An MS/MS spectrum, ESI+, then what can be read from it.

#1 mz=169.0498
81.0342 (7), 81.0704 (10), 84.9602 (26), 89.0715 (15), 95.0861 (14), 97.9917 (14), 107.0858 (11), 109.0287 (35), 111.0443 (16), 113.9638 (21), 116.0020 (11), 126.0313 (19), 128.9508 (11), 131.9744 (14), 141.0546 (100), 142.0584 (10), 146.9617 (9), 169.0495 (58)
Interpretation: Ion C8H9O4+, likely [M+H]+ of C8H8O4; structure open. (p = 0.95). It comes off at 0.1 min.
Chance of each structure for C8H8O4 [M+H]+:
2,5-Dimethoxy-1,4-benzoquinone, COC1=CC(=O)C(OC)=CC1=O 5%
2,6-Dimethoxyquinone, COC1=CC(=O)C=C(OC)C1=O 5%
none of these 90%
Fragment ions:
81.0342: C5H5O+ (loss of C3H4O3)
81.0704: C6H9+ (loss of C2O4)
109.0287: C6H5O2+ (loss of C2H4O2)
111.0443: C6H7O2+ (loss of C2H2O2)
126.0313: C6H6O3+•
141.0546: C7H9O3+ (loss of CO)
169.0495: C8H9O4+ precursor

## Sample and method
Source given for the study: environmental samples
Instrument: Q-Exactive
Preparation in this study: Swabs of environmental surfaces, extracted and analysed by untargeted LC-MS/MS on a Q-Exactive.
This injection: material: environmental swab; setting: human habitat
Data set: MS Human Habitat Group 2
Keywords: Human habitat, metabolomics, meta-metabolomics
